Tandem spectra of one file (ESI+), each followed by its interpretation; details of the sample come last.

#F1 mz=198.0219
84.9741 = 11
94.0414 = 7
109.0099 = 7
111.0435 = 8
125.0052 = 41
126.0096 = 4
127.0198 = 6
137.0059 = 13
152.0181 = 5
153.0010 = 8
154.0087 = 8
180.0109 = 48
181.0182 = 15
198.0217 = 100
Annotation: C8H8NO3S+; most likely C8H7NO3S as [M+H]+. No structure assigned. (p = 0.83). RT 0.4 min.
Peaks: m/z 84.9741 C3HOS+; m/z 109.0099 C6H5S+ (C2H3NO3 lost); m/z 111.0435 C6H7O2+ (C2HNOS lost); m/z 125.0052 C6H5OS+ (C2H3NO2 lost); m/z 137.0059 C7H5OS+ (CH3NO2 lost); m/z 153.0010 C7H5O2S+ (CH3NO lost); m/z 180.0109 C8H6NO2S+ (H2O lost); m/z 198.0217 C8H8NO3S+ precursor

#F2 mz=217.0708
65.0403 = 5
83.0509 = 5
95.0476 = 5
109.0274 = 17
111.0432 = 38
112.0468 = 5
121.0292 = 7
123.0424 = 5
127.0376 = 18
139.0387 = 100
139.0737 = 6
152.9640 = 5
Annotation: Composition C9H13O6+; not identified further. (p = 0.99). RT 0.4 min.
Peaks: m/z 109.0274 C6H5O2+; m/z 111.0432 C6H7O2+; m/z 121.0292 C7H5O2+ (C2H8O4 lost); m/z 139.0387 C7H7O3+ (C2H6O3 lost)

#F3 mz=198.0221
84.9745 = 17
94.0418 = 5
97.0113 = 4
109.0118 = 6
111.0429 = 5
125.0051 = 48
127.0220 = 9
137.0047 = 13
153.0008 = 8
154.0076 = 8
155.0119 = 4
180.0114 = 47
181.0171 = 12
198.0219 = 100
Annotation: C8H8NO3S+; most likely C8H7NO3S as [M+H]+. No structure assigned. (p = 0.82). RT 0.4 min.
Peaks: m/z 84.9745 C3HOS+; m/z 97.0113 C5H5S+; m/z 109.0118 C6H5S+ (C2H3NO3 lost); m/z 111.0429 C6H7O2+ (C2HNOS lost); m/z 125.0051 C6H5OS+ (C2H3NO2 lost); m/z 127.0220 C6H7OS+ (C2HNO2 lost); m/z 137.0047 C7H5OS+ (CH3NO2 lost); m/z 153.0008 C7H5O2S+ (CH3NO lost); m/z 180.0114 C8H6NO2S+ (H2O lost); m/z 198.0219 C8H8NO3S+ precursor

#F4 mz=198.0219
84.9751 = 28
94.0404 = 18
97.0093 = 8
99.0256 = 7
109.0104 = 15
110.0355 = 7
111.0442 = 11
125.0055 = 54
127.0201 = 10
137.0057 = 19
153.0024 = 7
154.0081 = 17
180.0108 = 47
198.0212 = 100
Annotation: C8H8NO3S+; most likely C8H7NO3S as [M+H]+. No structure assigned. (p = 0.82). RT 0.5 min.
Peaks: m/z 84.9751 C3HOS+; m/z 99.0256 C5H7S+ (C3HNO3 lost); m/z 109.0104 C6H5S+ (C2H3NO3 lost); m/z 111.0442 C6H7O2+ (C2HNOS lost); m/z 125.0055 C6H5OS+ (C2H3NO2 lost); m/z 127.0201 C6H7OS+ (C2HNO2 lost); m/z 137.0057 C7H5OS+ (CH3NO2 lost); m/z 180.0108 C8H6NO2S+ (H2O lost); m/z 198.0212 C8H8NO3S+ precursor

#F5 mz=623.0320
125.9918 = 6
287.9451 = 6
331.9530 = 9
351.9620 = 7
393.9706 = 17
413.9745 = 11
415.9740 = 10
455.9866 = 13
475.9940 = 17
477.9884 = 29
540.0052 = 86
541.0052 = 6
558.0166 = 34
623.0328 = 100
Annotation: No confident match or formula. RT 2.0 min.

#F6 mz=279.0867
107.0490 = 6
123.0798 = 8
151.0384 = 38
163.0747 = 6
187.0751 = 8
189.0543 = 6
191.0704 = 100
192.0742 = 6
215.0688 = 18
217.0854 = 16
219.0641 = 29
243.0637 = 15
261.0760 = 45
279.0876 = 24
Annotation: Composition C14H15O6+; not identified further. (p = 1.00). RT 2.7 min.
Peaks: m/z 107.0490 C7H7O+; m/z 123.0798 C8H11O+; m/z 151.0384 C8H7O3+; m/z 163.0747 C10H11O2+; m/z 187.0751 C12H11O2+ (C2H4O4 lost); m/z 189.0543 C11H9O3+ (C3H6O3 lost); m/z 191.0704 C11H11O3+ (C3H4O3 lost); m/z 215.0688 C13H11O3+ (CH2O2 + H2O lost); m/z 217.0854 C13H13O3+ (CH2O3 lost); m/z 219.0641 C12H11O4+ (C2H4O2 lost); m/z 243.0637 C14H11O4+ (2 H2O lost); m/z 261.0760 C14H13O5+ (H2O lost); m/z 279.0876 C14H15O6+ precursor

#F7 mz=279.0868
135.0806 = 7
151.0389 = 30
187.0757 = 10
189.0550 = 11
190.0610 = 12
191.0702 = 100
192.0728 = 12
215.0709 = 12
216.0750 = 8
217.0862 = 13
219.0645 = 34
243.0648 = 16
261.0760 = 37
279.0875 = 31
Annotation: Composition C14H15O6+; not identified further. Likely class: Benzopyrans. (p = 1.00). RT 2.7 min.
Peaks: m/z 135.0806 C9H11O+; m/z 151.0389 C8H7O3+; m/z 187.0757 C12H11O2+ (C2H4O4 lost); m/z 189.0550 C11H9O3+ (C3H6O3 lost); m/z 191.0702 C11H11O3+ (C3H4O3 lost); m/z 215.0709 C13H11O3+ (CH2O2 + H2O lost); m/z 217.0862 C13H13O3+ (CH2O3 lost); m/z 219.0645 C12H11O4+ (C2H4O2 lost); m/z 243.0648 C14H11O4+ (2 H2O lost); m/z 261.0760 C14H13O5+ (H2O lost); m/z 279.0875 C14H15O6+ precursor

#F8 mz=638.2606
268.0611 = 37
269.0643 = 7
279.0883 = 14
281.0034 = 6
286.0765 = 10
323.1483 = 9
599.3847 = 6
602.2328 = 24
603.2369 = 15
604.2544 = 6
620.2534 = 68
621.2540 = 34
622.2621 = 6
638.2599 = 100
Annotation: Level 4: C32H35F3N7O2P | [M+H]+. RT 2.7 min.

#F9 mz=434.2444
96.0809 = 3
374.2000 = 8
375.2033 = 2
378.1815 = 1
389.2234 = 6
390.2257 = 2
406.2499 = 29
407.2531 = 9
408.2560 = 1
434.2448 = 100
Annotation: C26H32N3O3+; most likely C26H31N3O3 as [M+H]+. No structure assigned. (p = 0.99). RT 3.3 min.
Chance of each structure for C26H31N3O3 [M+H]+: CC1(C)CC(=O)c2c(ccc3c4c([nH]c23)C(C)(C)C2CC35CCCN3CC2(C4)NC5=O)O1 (19%); CC1(C)C=Cc2c(ccc3c2NC(=O)C32CC34CN5CCCC5(CC3C2(C)C)C(=O)N4)O1 (in silico) (4%); none of these (77%)
Peaks: m/z 96.0809 C6H10N+; m/z 378.1815 C22H24N3O3+ (C4H8 lost); m/z 389.2234 C25H29N2O2+ (CH3NO lost); m/z 406.2499 C25H32N3O2+ (CO lost); m/z 434.2448 C26H32N3O3+ precursor

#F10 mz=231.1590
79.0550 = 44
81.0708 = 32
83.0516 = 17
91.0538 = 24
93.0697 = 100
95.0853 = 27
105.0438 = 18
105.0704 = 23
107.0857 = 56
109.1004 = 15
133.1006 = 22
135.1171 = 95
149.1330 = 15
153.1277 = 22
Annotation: C12H23O4+; most likely C12H22O4 as [M+H]+. No structure assigned. (p = 0.95). RT 3.5 min.
Peaks: m/z 79.0550 C6H7+; m/z 81.0708 C6H9+; m/z 91.0538 C7H7+; m/z 93.0697 C7H9+; m/z 95.0853 C7H11+; m/z 105.0704 C8H9+; m/z 107.0857 C8H11+; m/z 109.1004 C8H13+; m/z 133.1006 C10H13+ (C2H10O4 lost); m/z 135.1171 C10H15+ (C2H8O4 lost); m/z 149.1330 C11H17+ (CH6O4 lost); m/z 153.1277 C10H17O+ (C2H6O3 lost)

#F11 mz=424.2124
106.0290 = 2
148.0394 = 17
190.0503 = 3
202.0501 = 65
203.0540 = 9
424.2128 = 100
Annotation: C25H30NO5+; most likely C25H29NO5 as [M+H]+. No structure assigned. (p = 0.94). RT 3.9 min.
Peaks: m/z 148.0394 C8H6NO2+; m/z 202.0501 C11H8NO3+; m/z 424.2128 C25H30NO5+ precursor

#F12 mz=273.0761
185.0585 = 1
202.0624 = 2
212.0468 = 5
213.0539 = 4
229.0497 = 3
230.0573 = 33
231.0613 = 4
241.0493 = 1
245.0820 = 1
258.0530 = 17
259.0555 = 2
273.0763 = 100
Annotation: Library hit: Griseoxanthone C; C15H12O5; [M+H]+; COc1cc(O)c2c(=O)c3c(C)cc(O)cc3oc2c1. RT 4.6 min.
Peaks: m/z 185.0585 C12H9O2+ (C3H4O3 lost); m/z 213.0539 C13H9O3+ (C2H4O2 lost); m/z 229.0497 C13H9O4+ (C2H4O lost); m/z 241.0493 C14H9O4+ (CH4O lost); m/z 245.0820 C14H13O4+ (CO lost); m/z 273.0763 C15H13O5+ precursor

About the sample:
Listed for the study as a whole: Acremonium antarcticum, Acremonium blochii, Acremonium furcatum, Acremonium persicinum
Acquired on: impact HD
Preparation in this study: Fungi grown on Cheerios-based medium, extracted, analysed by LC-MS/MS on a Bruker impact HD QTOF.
Medium: Cheerios-based medium
Method: LC-MS/MS, Bruker impact HD
Project: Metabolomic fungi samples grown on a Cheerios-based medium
